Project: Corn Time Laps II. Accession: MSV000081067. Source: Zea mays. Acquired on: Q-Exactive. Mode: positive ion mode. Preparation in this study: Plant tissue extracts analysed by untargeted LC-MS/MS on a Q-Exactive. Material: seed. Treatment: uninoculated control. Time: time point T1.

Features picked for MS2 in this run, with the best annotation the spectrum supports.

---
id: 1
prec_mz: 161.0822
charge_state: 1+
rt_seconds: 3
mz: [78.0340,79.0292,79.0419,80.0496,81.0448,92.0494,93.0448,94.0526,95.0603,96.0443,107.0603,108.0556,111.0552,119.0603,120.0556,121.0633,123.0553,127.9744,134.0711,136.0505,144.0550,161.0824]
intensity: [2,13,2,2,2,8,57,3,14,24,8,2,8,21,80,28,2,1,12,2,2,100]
label: [null,"C4H3N2+",null,null,null,"C6H6N+","C5H5N2+",null,"C5H7N2+",null,"C6H7N2+",null,null,"C7H7N2+","C6H6N3+","C6H7N3+•",null,null,"C7H8N3+",null,null,"C8H9N4+ precursor"]
Interpretation: The ion is C8H9N4+. Estimated probability 1.00.

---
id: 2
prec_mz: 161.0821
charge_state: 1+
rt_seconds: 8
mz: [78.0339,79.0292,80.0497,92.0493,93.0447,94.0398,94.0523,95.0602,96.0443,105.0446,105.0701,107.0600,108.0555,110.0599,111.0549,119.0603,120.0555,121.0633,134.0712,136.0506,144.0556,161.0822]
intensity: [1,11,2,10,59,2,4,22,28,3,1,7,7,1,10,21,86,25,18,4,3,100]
label: [null,"C4H3N2+",null,"C6H6N+","C5H5N2+",null,null,"C5H7N2+",null,null,null,"C6H7N2+","C5H6N3+",null,null,"C7H7N2+","C6H6N3+","C6H7N3+•","C7H8N3+",null,null,"C8H9N4+ precursor"]
Interpretation: The ion is C8H9N4+. Estimated probability 1.00.

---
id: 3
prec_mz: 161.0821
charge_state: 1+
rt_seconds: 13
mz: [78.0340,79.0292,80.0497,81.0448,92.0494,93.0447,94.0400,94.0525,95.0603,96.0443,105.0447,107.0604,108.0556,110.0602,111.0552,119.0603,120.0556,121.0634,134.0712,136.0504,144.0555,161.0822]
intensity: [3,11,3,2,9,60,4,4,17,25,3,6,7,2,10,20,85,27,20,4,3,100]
label: [null,"C4H3N2+",null,null,"C6H6N+","C5H5N2+","C4H4N3+",null,"C5H7N2+",null,null,"C6H7N2+","C5H6N3+",null,null,"C7H7N2+","C6H6N3+","C6H7N3+•","C7H8N3+",null,null,"C8H9N4+ precursor"]
Interpretation: The ion is C8H9N4+. Estimated probability 1.00.

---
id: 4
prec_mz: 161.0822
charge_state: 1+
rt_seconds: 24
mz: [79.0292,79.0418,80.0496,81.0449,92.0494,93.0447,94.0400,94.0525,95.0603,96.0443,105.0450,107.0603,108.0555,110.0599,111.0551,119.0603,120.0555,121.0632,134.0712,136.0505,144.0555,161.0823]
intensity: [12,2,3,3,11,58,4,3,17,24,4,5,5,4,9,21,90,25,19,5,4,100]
label: ["C4H3N2+",null,null,null,"C6H6N+","C5H5N2+","C4H4N3+",null,"C5H7N2+",null,"C6H5N2+","C6H7N2+","C5H6N3+",null,null,"C7H7N2+","C6H6N3+","C6H7N3+•","C7H8N3+",null,"C8H6N3+","C8H9N4+ precursor"]
Interpretation: The ion is C8H9N4+. Estimated probability 1.00.

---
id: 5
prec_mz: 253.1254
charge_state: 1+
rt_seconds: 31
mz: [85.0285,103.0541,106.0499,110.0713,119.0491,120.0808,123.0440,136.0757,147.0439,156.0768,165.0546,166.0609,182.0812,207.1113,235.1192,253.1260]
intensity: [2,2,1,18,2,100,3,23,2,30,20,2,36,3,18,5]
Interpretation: Unknown.

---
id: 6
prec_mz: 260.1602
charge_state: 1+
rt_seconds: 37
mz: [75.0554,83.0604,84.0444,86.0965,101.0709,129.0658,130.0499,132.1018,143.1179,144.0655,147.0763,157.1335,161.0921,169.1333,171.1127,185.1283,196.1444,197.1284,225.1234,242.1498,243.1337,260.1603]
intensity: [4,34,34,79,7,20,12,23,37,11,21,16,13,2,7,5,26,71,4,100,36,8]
label: ["C2H7N2O+","C4H7N2+","C4H6NO+","C5H12N+","C4H9N2O+","C5H9N2O2+","C5H8NO3+","C6H14NO2+","C7H15N2O+","C6H10NO3+","C5H11N2O3+","C8H17N2O+","C6H13N2O3+",null,"C8H15N2O2+","C9H17N2O2+","C10H18N3O+","C10H17N2O2+",null,"C11H20N3O3+","C11H19N2O4+","C11H22N3O4+ precursor"]
Interpretation: The ion is C11H22N3O4+. Likely class: Carboxylic acids and derivatives. Estimated probability 1.00.

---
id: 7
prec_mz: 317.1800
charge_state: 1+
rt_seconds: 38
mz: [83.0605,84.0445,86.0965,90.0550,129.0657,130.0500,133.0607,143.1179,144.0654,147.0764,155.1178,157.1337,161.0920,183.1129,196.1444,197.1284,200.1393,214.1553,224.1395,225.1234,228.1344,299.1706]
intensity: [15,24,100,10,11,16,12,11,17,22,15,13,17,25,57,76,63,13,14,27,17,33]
label: ["C4H7N2+","C4H6NO+","C5H12N+","C3H8NO2+","C5H9N2O2+","C5H8NO3+","C4H9N2O3+","C7H15N2O+","C6H10NO3+","C5H11N2O3+","C8H15N2O+","C8H17N2O+","C6H13N2O3+","C9H15N2O2+","C10H18N3O+","C10H17N2O2+","C9H18N3O2+","C10H20N3O2+","C11H18N3O2+","C11H17N2O3+","C10H18N3O3+","C13H23N4O4+"]
Interpretation: Likely formula C13H24N4O5 ([M+H]+, ion C13H25N4O5+). Estimated probability 0.96.

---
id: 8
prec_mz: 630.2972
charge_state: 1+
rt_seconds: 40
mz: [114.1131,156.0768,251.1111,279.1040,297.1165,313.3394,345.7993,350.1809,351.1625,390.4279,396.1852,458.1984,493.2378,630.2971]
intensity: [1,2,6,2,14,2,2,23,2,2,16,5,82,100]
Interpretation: Likely formula C26H41N9O8 ([M+Na]+, ion C26H41N9NaO8+). Likely class: Polypeptides. This ion alone may not settle the call. Estimated probability 0.91.
